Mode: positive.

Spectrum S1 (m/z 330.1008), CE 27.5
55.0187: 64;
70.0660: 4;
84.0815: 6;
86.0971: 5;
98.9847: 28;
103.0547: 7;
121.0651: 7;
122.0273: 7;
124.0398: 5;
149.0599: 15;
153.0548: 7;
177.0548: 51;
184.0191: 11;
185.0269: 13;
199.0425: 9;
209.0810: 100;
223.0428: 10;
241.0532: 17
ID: Composition C14H20NO6S+; not identified further.
Peaks:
241.0532 = C11H13O4S+ (C3H7NO2 lost)
223.0428 = C11H11O3S+ (C3H9NO3 lost)
209.0810 = C11H13O4+ (C3H7NO2S lost)
199.0425 = C9H11O3S+ (C5H9NO3 lost)
185.0269 = C8H9O3S+ (C6H11NO3 lost)
184.0191 = C8H8O3S+•
177.0548 = C10H9O3+ (C4H11NO3S lost)
153.0548 = C8H9O3+ (C6H11NO3S lost)
149.0599 = C9H9O2+ (C5H11NO4S lost)
124.0398 = C6H6NO2+
122.0273 = C3H8NO2S+
121.0651 = C8H9O+
103.0547 = C8H7+
86.0971 = C5H12N+
84.0815 = C5H10N+
70.0660 = C4H8N+
55.0187 = C3H3O+

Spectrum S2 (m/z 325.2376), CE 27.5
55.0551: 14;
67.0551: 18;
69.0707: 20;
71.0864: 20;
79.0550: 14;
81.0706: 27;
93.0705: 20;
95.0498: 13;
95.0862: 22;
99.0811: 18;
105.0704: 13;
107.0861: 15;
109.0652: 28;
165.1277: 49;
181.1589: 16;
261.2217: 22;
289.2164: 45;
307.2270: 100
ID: C19H33O4+; most likely C19H32O4 as [M+H]+. No structure assigned.
Peaks:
307.2270 = C19H31O3+ (H2O lost)
289.2164 = C19H29O2+ (2 H2O lost)
261.2217 = C18H29O+ (CH2O2 + H2O lost)
181.1589 = C12H21O+ (C7H12O3 lost)
165.1277 = C11H17O+ (C8H16O3 lost)
109.0652 = C7H9O+
107.0861 = C8H11+
105.0704 = C8H9+
99.0811 = C6H11O+
95.0862 = C7H11+
95.0498 = C6H7O+
93.0705 = C7H9+
81.0706 = C6H9+
79.0550 = C6H7+
71.0864 = C5H11+
69.0707 = C5H9+
67.0551 = C5H7+
55.0551 = C4H7+

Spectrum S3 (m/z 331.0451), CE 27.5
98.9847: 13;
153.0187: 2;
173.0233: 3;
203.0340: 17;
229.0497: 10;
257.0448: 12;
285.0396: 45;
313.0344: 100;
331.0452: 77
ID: Composition C16H11O8+; not identified further.
Peaks:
331.0452 = C16H11O8+ precursor
313.0344 = C16H9O7+ (H2O lost)
285.0396 = C15H9O6+ (CH2O2 lost)
257.0448 = C14H9O5+ (C2H2O3 lost)
229.0497 = C13H9O4+ (C3H2O4 lost)
203.0340 = C11H7O4+ (C5H4O4 lost)

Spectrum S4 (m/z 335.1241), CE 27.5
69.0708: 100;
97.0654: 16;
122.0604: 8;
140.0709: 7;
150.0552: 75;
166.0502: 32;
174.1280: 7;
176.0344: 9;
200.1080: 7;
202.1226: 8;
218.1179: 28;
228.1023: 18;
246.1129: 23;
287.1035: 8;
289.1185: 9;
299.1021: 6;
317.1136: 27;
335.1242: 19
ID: Composition C16H19N2O6+; not identified further.
Peaks:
335.1242 = C16H19N2O6+ precursor
317.1136 = C16H17N2O5+ (H2O lost)
289.1185 = C15H17N2O4+ (CH2O2 lost)
287.1035 = C15H15N2O4+ (CH4O2 lost)
246.1129 = C14H16NO3+ (C2H3NO3 lost)
228.1023 = C14H14NO2+ (C2H5NO4 lost)
218.1179 = C13H16NO2+ (C3H3NO4 lost)
202.1226 = C13H16NO+ (C3H3NO5 lost)
200.1080 = C13H14NO+ (C3H5NO5 lost)
176.0344 = C9H6NO3+ (C7H13NO3 lost)
174.1280 = C12H16N+ (C4H3NO6 lost)
166.0502 = C8H8NO3+ (C8H11NO3 lost)
150.0552 = C8H8NO2+ (C8H11NO4 lost)
140.0709 = C7H10NO2+ (C9H9NO4 lost)
122.0604 = C7H8NO+
97.0654 = C6H9O+
69.0708 = C5H9+

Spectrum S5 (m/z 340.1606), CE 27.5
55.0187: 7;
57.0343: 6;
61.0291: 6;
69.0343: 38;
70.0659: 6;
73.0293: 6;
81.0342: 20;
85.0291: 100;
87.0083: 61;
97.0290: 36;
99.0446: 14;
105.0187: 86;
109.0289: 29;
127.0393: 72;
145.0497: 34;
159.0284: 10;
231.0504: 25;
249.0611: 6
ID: C13H26NO9+; most likely C13H22O9 as [M+NH4]+. No structure assigned.
Candidates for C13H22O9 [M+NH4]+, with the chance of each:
CCCCOC1OC(COC(=O)CC(=O)O)C(O)C(O)C1O (in silico), p=0.11
CC(C)COC1OC(COC(=O)CC(=O)O)C(O)C(O)C1O (in silico), p=0.03
something else, p=0.86
Peaks:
159.0284 = C6H7O5+ (C7H19NO4 lost)
145.0497 = C6H9O4+ (C7H17NO5 lost)
127.0393 = C6H7O3+
109.0289 = C6H5O2+
105.0187 = C3H5O4+
99.0446 = C5H7O2+
97.0290 = C5H5O2+
87.0083 = C3H3O3+
85.0291 = C4H5O2+
81.0342 = C5H5O+
73.0293 = C3H5O2+
69.0343 = C4H5O+
61.0291 = C2H5O2+
57.0343 = C3H5O+
55.0187 = C3H3O+

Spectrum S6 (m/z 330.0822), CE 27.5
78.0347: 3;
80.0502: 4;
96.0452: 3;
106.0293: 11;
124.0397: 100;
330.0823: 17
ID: Composition C13H16NO9+; not identified further.
Peaks:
330.0823 = C13H16NO9+ precursor
124.0397 = C6H6NO2+
106.0293 = C6H4NO+

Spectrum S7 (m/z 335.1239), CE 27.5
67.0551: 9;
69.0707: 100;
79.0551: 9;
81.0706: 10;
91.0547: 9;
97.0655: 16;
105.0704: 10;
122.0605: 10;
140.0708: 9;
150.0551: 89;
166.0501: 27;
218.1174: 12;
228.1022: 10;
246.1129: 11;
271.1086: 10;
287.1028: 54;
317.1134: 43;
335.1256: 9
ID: Composition C16H19N2O6+; not identified further.
Peaks:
335.1256 = C16H19N2O6+ precursor
317.1134 = C16H17N2O5+ (H2O lost)
287.1028 = C15H15N2O4+ (CH4O2 lost)
271.1086 = C15H15N2O3+ (CH2O2 + H2O lost)
246.1129 = C14H16NO3+ (C2H3NO3 lost)
228.1022 = C14H14NO2+ (C2H5NO4 lost)
218.1174 = C13H16NO2+ (C3H3NO4 lost)
166.0501 = C8H8NO3+ (C8H11NO3 lost)
150.0551 = C8H8NO2+ (C8H11NO4 lost)
140.0708 = C7H10NO2+ (C9H9NO4 lost)
122.0605 = C7H8NO+
105.0704 = C8H9+
97.0655 = C6H9O+
91.0547 = C7H7+
81.0706 = C6H9+
79.0551 = C6H7+
69.0707 = C5H9+
67.0551 = C5H7+

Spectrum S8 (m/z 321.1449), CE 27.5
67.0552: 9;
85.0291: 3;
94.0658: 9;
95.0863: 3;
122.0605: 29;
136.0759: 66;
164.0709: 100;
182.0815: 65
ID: Composition C16H21N2O5+; not identified further.
Peaks:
182.0815 = C9H12NO3+ (C7H9NO2 lost)
164.0709 = C9H10NO2+ (C7H11NO3 lost)
136.0759 = C8H10NO+ (C8H11NO4 lost)
122.0605 = C7H8NO+ (C9H13NO4 lost)
94.0658 = C6H8N+
67.0552 = C5H7+

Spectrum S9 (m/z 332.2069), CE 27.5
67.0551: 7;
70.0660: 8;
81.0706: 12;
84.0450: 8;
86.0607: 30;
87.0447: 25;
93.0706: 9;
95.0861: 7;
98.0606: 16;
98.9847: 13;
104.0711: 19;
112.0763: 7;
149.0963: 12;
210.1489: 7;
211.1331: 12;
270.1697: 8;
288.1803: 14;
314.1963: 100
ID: C16H30NO6+; most likely C16H29NO6 as [M+H]+. No structure assigned.
Peaks:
314.1963 = C16H28NO5+ (H2O lost)
288.1803 = C14H26NO5+ (C2H4O lost)
270.1697 = C14H24NO4+ (C2H6O2 lost)
211.1331 = C12H19O3+ (C4H11NO3 lost)
210.1489 = C12H20NO2+ (C4H10O4 lost)
149.0963 = C10H13O+ (C6H17NO5 lost)
112.0763 = C6H10NO+
104.0711 = C4H10NO2+
98.0606 = C5H8NO+
95.0861 = C7H11+
93.0706 = C7H9+
87.0447 = C4H7O2+
86.0607 = C4H8NO+
84.0450 = C4H6NO+
81.0706 = C6H9+
70.0660 = C4H8N+
67.0551 = C5H7+

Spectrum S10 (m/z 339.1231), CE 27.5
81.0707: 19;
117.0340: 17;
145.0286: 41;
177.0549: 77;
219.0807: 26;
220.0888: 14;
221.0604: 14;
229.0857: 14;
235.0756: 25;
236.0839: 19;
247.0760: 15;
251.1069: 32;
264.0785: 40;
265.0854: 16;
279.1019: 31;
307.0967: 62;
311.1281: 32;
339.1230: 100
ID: Composition C20H19O5+; not identified further.
Peaks:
339.1230 = C20H19O5+ precursor
311.1281 = C19H19O4+ (CO lost)
307.0967 = C19H15O4+ (CH4O lost)
279.1019 = C18H15O3+ (C2H4O2 lost)
264.0785 = C17H12O3+•
251.1069 = C17H15O2+ (C3H4O3 lost)
247.0760 = C17H11O2+ (C3H8O3 lost)
236.0839 = C16H12O2+•
235.0756 = C16H11O2+ (C4H8O3 lost)
229.0857 = C14H13O3+ (C6H6O2 lost)
221.0604 = C15H9O2+ (C5H10O3 lost)
220.0888 = C16H12O+•
219.0807 = C16H11O+ (C4H8O4 lost)
177.0549 = C10H9O3+ (C10H10O2 lost)
145.0286 = C9H5O2+ (C11H14O3 lost)
117.0340 = C8H5O+
81.0707 = C6H9+

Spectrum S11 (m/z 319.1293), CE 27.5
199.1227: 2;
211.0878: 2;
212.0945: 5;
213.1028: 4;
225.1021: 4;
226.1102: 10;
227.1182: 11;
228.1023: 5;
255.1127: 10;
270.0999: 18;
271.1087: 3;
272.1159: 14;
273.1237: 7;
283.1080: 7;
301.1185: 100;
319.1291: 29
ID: C16H19N2O5+; most likely C16H18N2O5 as [M+H]+. No structure assigned.
Peaks:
319.1291 = C16H19N2O5+ precursor
301.1185 = C16H17N2O4+ (H2O lost)
283.1080 = C16H15N2O3+ (2 H2O lost)
273.1237 = C15H17N2O3+ (CH2O2 lost)
272.1159 = C15H16N2O3+•
270.0999 = C15H14N2O3+•
255.1127 = C15H15N2O2+ (CH2O2 + H2O lost)
228.1023 = C14H14NO2+ (C2H5NO3 lost)
227.1182 = C14H15N2O+ (C2H4O4 lost)
226.1102 = C14H14N2O+•

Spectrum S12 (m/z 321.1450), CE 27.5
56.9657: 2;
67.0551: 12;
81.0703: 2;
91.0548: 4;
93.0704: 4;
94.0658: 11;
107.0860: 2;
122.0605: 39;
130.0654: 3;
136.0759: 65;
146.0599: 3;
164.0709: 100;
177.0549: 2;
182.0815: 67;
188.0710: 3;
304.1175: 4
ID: Composition C16H21N2O5+; not identified further.
Peaks:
182.0815 = C9H12NO3+ (C7H9NO2 lost)
164.0709 = C9H10NO2+ (C7H11NO3 lost)
136.0759 = C8H10NO+ (C8H11NO4 lost)
122.0605 = C7H8NO+ (C9H13NO4 lost)
94.0658 = C6H8N+
67.0551 = C5H7+

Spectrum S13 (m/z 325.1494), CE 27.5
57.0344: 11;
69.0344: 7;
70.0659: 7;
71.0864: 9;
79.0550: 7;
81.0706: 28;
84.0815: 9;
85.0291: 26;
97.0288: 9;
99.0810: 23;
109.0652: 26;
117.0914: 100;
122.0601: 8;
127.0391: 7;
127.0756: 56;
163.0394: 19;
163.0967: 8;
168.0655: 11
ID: C13H25O9+; most likely C13H24O9 as [M+H]+. No structure assigned.
Peaks:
163.0967 = C7H15O4+ (C6H10O5 lost)
163.0394 = C9H7O3+ (C4H18O6 lost)
127.0756 = C7H11O2+ (C6H14O7 lost)
127.0391 = C6H7O3+ (C7H18O6 lost)
117.0914 = C6H13O2+
109.0652 = C7H9O+
99.0810 = C6H11O+
97.0288 = C5H5O2+
85.0291 = C4H5O2+
81.0706 = C6H9+
79.0550 = C6H7+
71.0864 = C5H11+
69.0344 = C4H5O+
57.0344 = C3H5O+

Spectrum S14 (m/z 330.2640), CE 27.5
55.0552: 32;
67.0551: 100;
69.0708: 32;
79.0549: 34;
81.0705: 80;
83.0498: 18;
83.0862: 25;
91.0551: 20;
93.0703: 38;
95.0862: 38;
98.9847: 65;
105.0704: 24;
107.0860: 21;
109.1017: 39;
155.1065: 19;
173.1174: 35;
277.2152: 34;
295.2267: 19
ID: C18H36NO4+; most likely C18H32O4 as [M+NH4]+. No structure assigned.
Peaks:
295.2267 = C18H31O3+ (H2O + NH3 lost)
173.1174 = C9H17O3+ (C9H19NO lost)
155.1065 = C9H15O2+ (C9H21NO2 lost)
109.1017 = C8H13+
107.0860 = C8H11+
105.0704 = C8H9+
95.0862 = C7H11+
93.0703 = C7H9+
91.0551 = C7H7+
83.0862 = C6H11+
83.0498 = C5H7O+
81.0705 = C6H9+
79.0549 = C6H7+
69.0708 = C5H9+
67.0551 = C5H7+
55.0552 = C4H7+

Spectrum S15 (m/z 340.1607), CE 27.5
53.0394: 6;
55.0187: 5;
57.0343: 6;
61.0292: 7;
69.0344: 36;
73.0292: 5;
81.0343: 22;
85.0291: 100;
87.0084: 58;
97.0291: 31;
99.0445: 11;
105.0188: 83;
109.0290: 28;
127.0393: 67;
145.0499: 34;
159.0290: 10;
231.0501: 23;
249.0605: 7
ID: C13H26NO9+; most likely C13H22O9 as [M+NH4]+. No structure assigned.
Candidates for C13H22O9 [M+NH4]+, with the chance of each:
CCCCOC1OC(COC(=O)CC(=O)O)C(O)C(O)C1O (in silico), p=0.11
CC(C)COC1OC(COC(=O)CC(=O)O)C(O)C(O)C1O (in silico), p=0.03
something else, p=0.86
Peaks:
159.0290 = C6H7O5+ (C7H19NO4 lost)
145.0499 = C6H9O4+ (C7H17NO5 lost)
127.0393 = C6H7O3+
109.0290 = C6H5O2+
105.0188 = C3H5O4+
99.0445 = C5H7O2+
97.0291 = C5H5O2+
87.0084 = C3H3O3+
85.0291 = C4H5O2+
81.0343 = C5H5O+
73.0292 = C3H5O2+
69.0344 = C4H5O+
61.0292 = C2H5O2+
57.0343 = C3H5O+
55.0187 = C3H3O+
53.0394 = C4H5+

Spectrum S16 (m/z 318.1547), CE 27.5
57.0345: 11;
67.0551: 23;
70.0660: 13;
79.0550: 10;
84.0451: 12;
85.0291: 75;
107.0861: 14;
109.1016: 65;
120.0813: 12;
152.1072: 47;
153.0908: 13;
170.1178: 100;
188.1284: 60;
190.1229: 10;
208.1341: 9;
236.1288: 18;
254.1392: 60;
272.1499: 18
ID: C14H24NO7+; most likely C14H23NO7 as [M+H]+. No structure assigned.
Peaks:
272.1499 = C13H22NO5+ (CH2O2 lost)
254.1392 = C13H20NO4+ (CH2O2 + H2O lost)
236.1288 = C13H18NO3+ (CH6O4 lost)
208.1341 = C12H18NO2+ (C2H6O5 lost)
190.1229 = C12H16NO+ (C2H8O6 lost)
188.1284 = C9H18NO3+ (C5H6O4 lost)
170.1178 = C9H16NO2+ (C5H8O5 lost)
153.0908 = C9H13O2+ (C5H11NO5 lost)
152.1072 = C9H14NO+ (C5H10O6 lost)
120.0813 = C8H10N+ (C6H14O7 lost)
109.1016 = C8H13+
107.0861 = C8H11+
85.0291 = C4H5O2+
84.0451 = C4H6NO+
79.0550 = C6H7+
70.0660 = C4H8N+
67.0551 = C5H7+
57.0345 = C3H5O+

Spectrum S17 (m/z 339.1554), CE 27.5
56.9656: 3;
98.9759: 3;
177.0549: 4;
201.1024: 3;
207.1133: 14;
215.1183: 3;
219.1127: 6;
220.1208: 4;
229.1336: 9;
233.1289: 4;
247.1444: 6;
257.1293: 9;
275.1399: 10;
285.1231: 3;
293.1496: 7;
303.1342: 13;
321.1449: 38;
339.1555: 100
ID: Composition C16H23N2O6+; not identified further.
Peaks:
339.1555 = C16H23N2O6+ precursor
321.1449 = C16H21N2O5+ (H2O lost)
303.1342 = C16H19N2O4+ (2 H2O lost)
293.1496 = C15H21N2O4+ (CH2O2 lost)
285.1231 = C16H17N2O3+ (3 H2O lost)
275.1399 = C15H19N2O3+ (CH2O2 + H2O lost)
257.1293 = C15H17N2O2+ (CH6O4 lost)
247.1444 = C14H19N2O2+ (C2H4O4 lost)
233.1289 = C13H17N2O2+ (C3H6O4 lost)
229.1336 = C14H17N2O+ (C2H6O5 lost)
219.1127 = C12H15N2O2+ (C4H8O4 lost)
215.1183 = C13H15N2O+ (C3H8O5 lost)
207.1133 = C11H15N2O2+ (C5H8O4 lost)
201.1024 = C12H13N2O+ (C4H10O5 lost)
177.0549 = C10H9O3+ (C6H14N2O3 lost)

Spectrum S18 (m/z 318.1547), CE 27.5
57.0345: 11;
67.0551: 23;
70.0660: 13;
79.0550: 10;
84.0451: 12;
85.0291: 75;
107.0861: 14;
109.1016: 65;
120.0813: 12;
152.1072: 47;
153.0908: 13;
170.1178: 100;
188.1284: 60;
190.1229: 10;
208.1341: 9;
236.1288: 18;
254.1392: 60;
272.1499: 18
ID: C14H24NO7+; most likely C14H23NO7 as [M+H]+. No structure assigned.
Peaks:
272.1499 = C13H22NO5+ (CH2O2 lost)
254.1392 = C13H20NO4+ (CH2O2 + H2O lost)
236.1288 = C13H18NO3+ (CH6O4 lost)
208.1341 = C12H18NO2+ (C2H6O5 lost)
190.1229 = C12H16NO+ (C2H8O6 lost)
188.1284 = C9H18NO3+ (C5H6O4 lost)
170.1178 = C9H16NO2+ (C5H8O5 lost)
153.0908 = C9H13O2+ (C5H11NO5 lost)
152.1072 = C9H14NO+ (C5H10O6 lost)
120.0813 = C8H10N+ (C6H14O7 lost)
109.1016 = C8H13+
107.0861 = C8H11+
85.0291 = C4H5O2+
84.0451 = C4H6NO+
79.0550 = C6H7+
70.0660 = C4H8N+
67.0551 = C5H7+
57.0345 = C3H5O+

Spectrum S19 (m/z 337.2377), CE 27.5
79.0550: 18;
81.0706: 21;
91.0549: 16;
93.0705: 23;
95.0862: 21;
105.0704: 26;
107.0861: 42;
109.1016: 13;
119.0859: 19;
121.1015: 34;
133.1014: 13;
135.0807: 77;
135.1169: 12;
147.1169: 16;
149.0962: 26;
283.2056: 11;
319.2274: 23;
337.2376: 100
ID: Composition C20H33O4+; not identified further.
Peaks:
337.2376 = C20H33O4+ precursor
319.2274 = C20H31O3+ (H2O lost)
283.2056 = C20H27O+ (3 H2O lost)
149.0962 = C10H13O+ (C10H20O3 lost)
147.1169 = C11H15+ (C9H18O4 lost)
135.1169 = C10H15+
135.0807 = C9H11O+
133.1014 = C10H13+
121.1015 = C9H13+
119.0859 = C9H11+
109.1016 = C8H13+
107.0861 = C8H11+
105.0704 = C8H9+
95.0862 = C7H11+
93.0705 = C7H9+
91.0549 = C7H7+
81.0706 = C6H9+
79.0550 = C6H7+

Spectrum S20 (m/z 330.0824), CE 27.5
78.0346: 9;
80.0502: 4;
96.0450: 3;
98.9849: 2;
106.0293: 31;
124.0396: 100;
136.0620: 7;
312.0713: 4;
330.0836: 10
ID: C13H16NO9+; most likely C13H15NO9 as [M+H]+. No structure assigned.
Peaks:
330.0836 = C13H16NO9+ precursor
124.0396 = C6H6NO2+
106.0293 = C6H4NO+
78.0346 = C5H4N+

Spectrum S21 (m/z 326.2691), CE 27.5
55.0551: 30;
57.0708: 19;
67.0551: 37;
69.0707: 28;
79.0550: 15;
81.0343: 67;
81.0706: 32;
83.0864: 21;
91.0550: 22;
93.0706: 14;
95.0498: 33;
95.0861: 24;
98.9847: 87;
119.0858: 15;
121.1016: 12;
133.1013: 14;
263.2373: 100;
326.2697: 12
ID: Composition C19H36NO3+; not identified further.
Peaks:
326.2697 = C19H36NO3+ precursor
263.2373 = C18H31O+ (CH5NO2 lost)
133.1013 = C10H13+ (C9H23NO3 lost)
121.1016 = C9H13+
119.0858 = C9H11+
95.0861 = C7H11+
95.0498 = C6H7O+
93.0706 = C7H9+
91.0550 = C7H7+
83.0864 = C6H11+
81.0706 = C6H9+
81.0343 = C5H5O+
79.0550 = C6H7+
69.0707 = C5H9+
67.0551 = C5H7+
57.0708 = C4H9+
55.0551 = C4H7+

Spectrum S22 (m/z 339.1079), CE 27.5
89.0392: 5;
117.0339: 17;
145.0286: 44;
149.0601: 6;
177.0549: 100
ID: Composition C16H19O8+; not identified further.
Peaks:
177.0549 = C10H9O3+ (C6H10O5 lost)
149.0601 = C9H9O2+ (C7H10O6 lost)
145.0286 = C9H5O2+ (C7H14O6 lost)
117.0339 = C8H5O+
89.0392 = C7H5+

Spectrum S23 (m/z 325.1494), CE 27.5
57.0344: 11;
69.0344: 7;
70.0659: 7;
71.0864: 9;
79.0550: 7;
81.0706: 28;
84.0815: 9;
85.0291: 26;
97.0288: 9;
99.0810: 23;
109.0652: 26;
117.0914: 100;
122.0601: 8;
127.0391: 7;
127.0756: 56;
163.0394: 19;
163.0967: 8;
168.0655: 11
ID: C13H25O9+; most likely C13H24O9 as [M+H]+. No structure assigned.
Peaks:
163.0967 = C7H15O4+ (C6H10O5 lost)
163.0394 = C9H7O3+ (C4H18O6 lost)
127.0756 = C7H11O2+ (C6H14O7 lost)
127.0391 = C6H7O3+ (C7H18O6 lost)
117.0914 = C6H13O2+
109.0652 = C7H9O+
99.0810 = C6H11O+
97.0288 = C5H5O2+
85.0291 = C4H5O2+
81.0706 = C6H9+
79.0550 = C6H7+
71.0864 = C5H11+
69.0344 = C4H5O+
57.0344 = C3H5O+

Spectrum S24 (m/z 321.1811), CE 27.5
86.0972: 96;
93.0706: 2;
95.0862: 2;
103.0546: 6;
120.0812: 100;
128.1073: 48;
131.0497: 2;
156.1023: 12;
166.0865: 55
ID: C17H25N2O4+; most likely C17H24N2O4 as [M+H]+. No structure assigned.
Candidates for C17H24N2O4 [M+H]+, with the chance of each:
CC(=O)NC(CC(C)C)C(=O)NC(Cc1ccccc1)C(=O)O, p=0.20
CCC(C)C(NC(C)=O)C(=O)NC(Cc1ccccc1)C(=O)O (in silico), p=0.16
something else, p=0.64
Peaks:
166.0865 = C9H12NO2+ (C8H13NO2 lost)
156.1023 = C8H14NO2+ (C9H11NO2 lost)
128.1073 = C7H14NO+ (C10H11NO3 lost)
120.0812 = C8H10N+
103.0546 = C8H7+
86.0972 = C5H12N+

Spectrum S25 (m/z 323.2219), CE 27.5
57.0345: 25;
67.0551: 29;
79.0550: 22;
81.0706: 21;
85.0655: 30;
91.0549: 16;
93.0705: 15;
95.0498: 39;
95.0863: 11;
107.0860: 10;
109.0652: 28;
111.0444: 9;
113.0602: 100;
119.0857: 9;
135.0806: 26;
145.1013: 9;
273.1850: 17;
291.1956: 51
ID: Composition C19H31O4+; not identified further.
Peaks:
291.1956 = C18H27O3+ (CH4O lost)
273.1850 = C18H25O2+ (CH6O2 lost)
145.1013 = C11H13+ (C8H18O4 lost)
135.0806 = C9H11O+ (C10H20O3 lost)
119.0857 = C9H11+
113.0602 = C6H9O2+
111.0444 = C6H7O2+
109.0652 = C7H9O+
107.0860 = C8H11+
95.0863 = C7H11+
95.0498 = C6H7O+
93.0705 = C7H9+
91.0549 = C7H7+
85.0655 = C5H9O+
81.0706 = C6H9+
79.0550 = C6H7+
67.0551 = C5H7+
57.0345 = C3H5O+

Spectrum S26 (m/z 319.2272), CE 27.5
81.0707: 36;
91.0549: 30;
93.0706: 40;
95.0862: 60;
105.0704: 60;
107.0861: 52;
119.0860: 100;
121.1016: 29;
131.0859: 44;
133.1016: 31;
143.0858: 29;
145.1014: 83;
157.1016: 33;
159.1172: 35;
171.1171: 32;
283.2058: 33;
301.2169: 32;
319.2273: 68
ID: C20H31O3+; most likely C20H30O3 as [M+H]+. No structure assigned.
Peaks:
319.2273 = C20H31O3+ precursor
301.2169 = C20H29O2+ (H2O lost)
283.2058 = C20H27O+ (2 H2O lost)
171.1171 = C13H15+ (C7H16O3 lost)
159.1172 = C12H15+ (C8H16O3 lost)
157.1016 = C12H13+ (C8H18O3 lost)
145.1014 = C11H13+ (C9H18O3 lost)
143.0858 = C11H11+ (C9H20O3 lost)
133.1016 = C10H13+ (C10H18O3 lost)
131.0859 = C10H11+ (C10H20O3 lost)
121.1016 = C9H13+ (C11H18O3 lost)
119.0860 = C9H11+
107.0861 = C8H11+
105.0704 = C8H9+
95.0862 = C7H11+
93.0706 = C7H9+
91.0549 = C7H7+
81.0707 = C6H9+

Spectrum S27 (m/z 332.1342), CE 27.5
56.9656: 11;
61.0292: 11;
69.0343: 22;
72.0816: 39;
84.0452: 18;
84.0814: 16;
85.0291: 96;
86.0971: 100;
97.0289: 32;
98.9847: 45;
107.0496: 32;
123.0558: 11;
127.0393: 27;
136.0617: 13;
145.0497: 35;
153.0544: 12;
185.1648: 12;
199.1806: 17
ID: Composition C14H22NO8+; not identified further.
Peaks:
153.0544 = C8H9O3+ (C6H13NO5 lost)
145.0497 = C6H9O4+ (C8H13NO4 lost)
127.0393 = C6H7O3+
107.0496 = C7H7O+
97.0289 = C5H5O2+
85.0291 = C4H5O2+
69.0343 = C4H5O+
61.0292 = C2H5O2+

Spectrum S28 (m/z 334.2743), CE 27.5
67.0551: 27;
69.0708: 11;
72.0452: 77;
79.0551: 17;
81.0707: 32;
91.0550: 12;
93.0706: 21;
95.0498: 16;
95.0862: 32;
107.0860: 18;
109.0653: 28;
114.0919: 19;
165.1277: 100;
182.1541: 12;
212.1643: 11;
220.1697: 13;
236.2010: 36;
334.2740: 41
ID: Composition C21H36NO2+; not identified further.
Peaks:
334.2740 = C21H36NO2+ precursor
236.2010 = C15H26NO+ (C6H10O lost)
220.1697 = C14H22NO+ (C7H14O lost)
212.1643 = C12H22NO2+ (C9H14 lost)
182.1541 = C11H20NO+ (C10H16O lost)
165.1277 = C11H17O+ (C10H19NO lost)
114.0919 = C6H12NO+
109.0653 = C7H9O+
107.0860 = C8H11+
95.0862 = C7H11+
95.0498 = C6H7O+
93.0706 = C7H9+
91.0550 = C7H7+
81.0707 = C6H9+
79.0551 = C6H7+
72.0452 = C3H6NO+
69.0708 = C5H9+
67.0551 = C5H7+

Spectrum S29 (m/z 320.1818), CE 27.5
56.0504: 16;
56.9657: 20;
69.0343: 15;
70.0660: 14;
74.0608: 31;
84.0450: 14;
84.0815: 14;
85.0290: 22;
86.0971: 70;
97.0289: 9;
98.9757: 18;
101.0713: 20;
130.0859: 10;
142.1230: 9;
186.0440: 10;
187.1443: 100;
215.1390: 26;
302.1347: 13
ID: C13H26N3O6+; most likely C13H25N3O6 as [M+H]+. No structure assigned.
Candidates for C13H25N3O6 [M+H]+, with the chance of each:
Thr-Ile-Ser, CCC(C)C(NC(=O)C(N)C(C)O)C(=O)NC(CO)C(=O)O, p=0.08
Thr-Leu-Ser, CC(C)CC(NC(=O)C(N)C(C)O)C(=O)NC(CO)C(=O)O, p=0.07
something else, p=0.85
Peaks:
215.1390 = C10H19N2O3+ (C3H7NO3 lost)
187.1443 = C9H19N2O2+ (C4H7NO4 lost)
142.1230 = C8H16NO+ (C5H10N2O5 lost)
130.0859 = C6H12NO2+ (C7H14N2O4 lost)
101.0713 = C4H9N2O+
97.0289 = C5H5O2+
86.0971 = C5H12N+
85.0290 = C4H5O2+
84.0815 = C5H10N+
84.0450 = C4H6NO+
74.0608 = C3H8NO+
70.0660 = C4H8N+
69.0343 = C4H5O+
56.0504 = C3H6N+

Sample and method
Organism listed for the study: Juncus setchuensis
MS platform: Q Exactive
Dataset: Reference metabolome of Juncus setchuensis, several tissues, redundant spectra removed
